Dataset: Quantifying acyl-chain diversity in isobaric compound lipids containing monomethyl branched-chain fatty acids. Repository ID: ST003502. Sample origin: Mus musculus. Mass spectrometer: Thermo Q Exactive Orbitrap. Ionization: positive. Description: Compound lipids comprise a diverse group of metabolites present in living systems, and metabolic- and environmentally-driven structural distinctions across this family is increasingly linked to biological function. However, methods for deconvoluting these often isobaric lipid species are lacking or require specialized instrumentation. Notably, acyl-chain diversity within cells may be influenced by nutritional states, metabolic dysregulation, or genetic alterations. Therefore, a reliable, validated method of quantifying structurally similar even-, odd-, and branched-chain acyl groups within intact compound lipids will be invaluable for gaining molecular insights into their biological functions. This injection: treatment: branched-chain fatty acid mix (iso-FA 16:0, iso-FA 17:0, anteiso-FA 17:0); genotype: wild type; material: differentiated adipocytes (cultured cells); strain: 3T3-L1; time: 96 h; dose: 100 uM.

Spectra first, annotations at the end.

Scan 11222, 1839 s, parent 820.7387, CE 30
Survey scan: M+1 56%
67.0543|22 "C5H7+"
92.0100|94
95.0854|27 "C7H11+"
96.9831|21
121.1017|27 "C9H13+"
272.0385|24
354.3149|27 "C25H40N+"
547.4696|66 "C35H63O4+"
549.4861|100 "C35H65O4+"
Scan 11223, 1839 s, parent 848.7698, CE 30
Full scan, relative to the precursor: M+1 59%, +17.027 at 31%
67.0540|33 "C5H7+"
81.0694|46 "C6H9+"
83.0853|35 "C6H11+"
91.9715|31
92.0066|35
92.0110|100
95.0854|33 "C7H11+"
97.0205|31
106.9923|33
224.1354|29
239.9604|30
254.9243|30
338.1880|32
374.3919|32
378.3753|32
509.0853|36
549.4854|60 "C35H65O4+"
575.5010|39 "C37H67O4+"
577.5174|73 "C37H69O4+"
730.6606|38 "C51H86O2+•"
Scan 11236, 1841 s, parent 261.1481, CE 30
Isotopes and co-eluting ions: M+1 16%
57.0700|15 "C4H9+"
71.0854|15 "C5H11+"
149.0227|100 "C8H5O3+"
Scan 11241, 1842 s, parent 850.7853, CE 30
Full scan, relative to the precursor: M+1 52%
81.0697|73 "C6H9+"
83.0850|64 "C6H11+"
95.0857|48 "C7H11+"
100.8946|39
109.1009|37 "C8H13+"
162.9067|38
249.0152|37
313.2677|55
315.1399|35
563.4985|45
577.5160|100 "C37H69O4+"
666.7911|43
Scan 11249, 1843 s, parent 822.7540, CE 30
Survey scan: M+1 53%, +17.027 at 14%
57.0700|12 "C4H9+"
65.0152|10
67.0543|17 "C5H7+"
71.0851|14 "C5H11+"
81.0696|18 "C6H9+"
83.0853|14 "C6H11+"
92.0069|25
95.0853|35 "C7H11+"
101.0548|12
109.1008|17 "C8H13+"
266.1442|12
354.2165|13
397.3485|12
443.6699|12
450.2026|13
461.4147|12
549.4882|100 "C35H65O4+"
551.4993|41
Scan 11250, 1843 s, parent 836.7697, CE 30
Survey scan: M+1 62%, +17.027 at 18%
71.0856|18 "C5H11+"
81.0697|17 "C6H9+"
92.0101|20
94.9661|18
95.0851|44 "C7H11+"
123.1156|24 "C9H15+"
247.8415|19
355.3704|20
357.1551|22
549.4846|48 "C35H65O4+"
563.5000|100 "C36H67O4+"
565.5184|51 "C36H69O4+"
605.4243|21
654.5817|20
Scan 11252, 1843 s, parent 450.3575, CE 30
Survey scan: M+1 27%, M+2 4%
60.0808|100 "C3H10N+"
149.0228|10 "C8H5O3+"
Scan 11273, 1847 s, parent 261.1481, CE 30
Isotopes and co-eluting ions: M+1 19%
57.0700|14 "C4H9+"
71.0853|13 "C5H11+"
149.0227|100 "C8H5O3+"
Scan 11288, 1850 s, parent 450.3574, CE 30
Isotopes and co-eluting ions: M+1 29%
60.0808|100 "C3H10N+"
149.0232|10 "C8H5O3+"
Scan 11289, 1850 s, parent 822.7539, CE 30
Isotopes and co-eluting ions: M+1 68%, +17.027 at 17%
57.0699|20 "C4H9+"
67.0542|8 "C5H7+"
69.0697|7 "C5H9+"
71.0854|11 "C5H11+"
81.0699|21 "C6H9+"
83.0850|16 "C6H11+"
85.1011|12 "C6H13+"
95.0851|15 "C7H11+"
97.1008|10 "C7H13+"
102.9907|6
109.1012|15 "C8H13+"
120.8769|7
121.1008|9 "C9H13+"
123.1170|13 "C9H15+"
126.0751|6
137.1327|8 "C10H17+"
246.7465|8
549.4871|100 "C35H65O4+"
551.5025|55 "C35H67O4+"
757.8621|7
Scan 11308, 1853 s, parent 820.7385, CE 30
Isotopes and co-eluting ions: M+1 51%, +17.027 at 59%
81.0697|23 "C6H9+"
92.0089|98
95.0851|33 "C7H11+"
99.8525|20
139.1292|19
272.0468|20
272.9767|21
547.4697|35 "C35H63O4+"
549.4857|100 "C35H65O4+"
785.7593|23
Scan 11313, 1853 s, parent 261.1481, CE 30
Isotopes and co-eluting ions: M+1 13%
57.0700|14 "C4H9+"
71.0854|15 "C5H11+"
149.0227|100 "C8H5O3+"
Scan 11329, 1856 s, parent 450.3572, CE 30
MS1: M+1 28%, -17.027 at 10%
60.0808|100 "C3H10N+"
149.0228|9 "C8H5O3+"
Scan 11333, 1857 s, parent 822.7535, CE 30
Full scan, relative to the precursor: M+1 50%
57.0699|46 "C4H9+"
59.9859|19
64.9568|22
69.0696|27 "C5H9+"
71.0853|54 "C5H11+"
81.0696|62 "C6H9+"
83.0853|50 "C6H11+"
85.1011|32 "C6H13+"
95.0850|69 "C7H11+"
97.1012|55 "C7H13+"
109.1009|40 "C8H13+"
123.1169|31 "C9H15+"
234.0850|31
549.4850|100 "C35H65O4+"
551.5002|67 "C35H67O4+"
627.4709|36
694.0888|31
Scan 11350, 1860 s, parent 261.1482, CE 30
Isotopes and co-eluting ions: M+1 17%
57.0700|15 "C4H9+"
71.0854|14 "C5H11+"
149.0227|100 "C8H5O3+"
Scan 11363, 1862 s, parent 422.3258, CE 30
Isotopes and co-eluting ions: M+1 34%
57.0701|8 "C4H9+"
67.9959|5
71.0854|14 "C5H11+"
149.0232|100 "C8H5O3+"
167.0338|13 "C8H7O4+"
169.8126|6
397.3032|6
Scan 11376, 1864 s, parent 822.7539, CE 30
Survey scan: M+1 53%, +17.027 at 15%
69.0697|21 "C5H9+"
71.0851|19 "C5H11+"
81.0697|24 "C6H9+"
83.0851|22 "C6H11+"
85.1012|14 "C6H13+"
95.0850|45 "C7H11+"
97.1009|14 "C7H13+"
352.0701|16
354.4056|18
355.0467|16
549.4886|100
551.4990|54
809.4503|19
Scan 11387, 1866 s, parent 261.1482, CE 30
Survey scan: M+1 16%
57.0700|14 "C4H9+"
71.0854|15 "C5H11+"
149.0227|100 "C8H5O3+"
Scan 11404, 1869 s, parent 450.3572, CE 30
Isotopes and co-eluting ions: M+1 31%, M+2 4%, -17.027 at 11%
60.0808|100 "C3H10N+"
149.0226|9 "C8H5O3+"
Scan 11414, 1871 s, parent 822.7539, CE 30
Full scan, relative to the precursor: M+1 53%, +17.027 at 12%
57.0699|28 "C4H9+"
69.0696|18 "C5H9+"
71.0853|28 "C5H11+"
75.9949|17
92.0084|25
93.9852|20
95.0853|24 "C7H11+"
121.1153|20
184.9804|18
228.7450|19
246.8510|21
348.2301|20
381.4020|21
522.8376|25
549.4860|100 "C35H65O4+"
551.5045|39
709.9647|21

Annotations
11222 (820.7387): Ion formula C51H98NO6+; adduct and structure open. Class: Glycerolipids.
11223 (848.7698): triacylglycerol; TG 50:2; C53H98O6; [M+NH4]+.
11236 (261.1481): Ion formula C16H21O3+; adduct and structure open.
11241 (850.7853): Best ion formula, uncertain: C53H104NO6+.
11249 (822.7540): Level 3: TG 48:1 | C51H96O6 | [M+NH4]+.
11250 (836.7697): Ion formula C52H102NO6+; adduct and structure open.
11252 (450.3575): Best ion formula, uncertain: C27H48NO4+.
11273 (261.1481): Ion formula C16H21O3+; adduct and structure open. Class: Benzene and substituted derivatives.
11288 (450.3574): Ion formula C27H48NO4+; adduct and structure open.
11289 (822.7539): triacylglycerol; TG 48:1; C51H96O6; [M+NH4]+.
11308 (820.7385): Lipid: TG 48:2 (C51H94O6, [M+NH4]+).
11313 (261.1481): Ion formula C16H21O3+; adduct and structure open. Class: Benzene and substituted derivatives.
11329 (450.3572): Ion formula C27H48NO4+; adduct and structure open.
11333 (822.7535): [M+NH4]+ of TG 48:1, C51H96O6 (rule-based lipid annotation).
11350 (261.1482): Ion formula C16H21O3+; adduct and structure open. Class: Benzene and substituted derivatives.
11363 (422.3258): C25H44NO4+; most likely C25H40O4 as [M+NH4]+. No structure assigned. Class: Benzene and substituted derivatives.
11376 (822.7539): triacylglycerol; TG 48:1; C51H96O6; [M+NH4]+.
11387 (261.1482): Ion formula C16H21O3+; adduct and structure open. Class: Benzene and substituted derivatives.
11404 (450.3572): Best ion formula, uncertain: C27H48NO4+.
11414 (822.7539): triacylglycerol; TG 48:1; C51H96O6; [M+NH4]+.
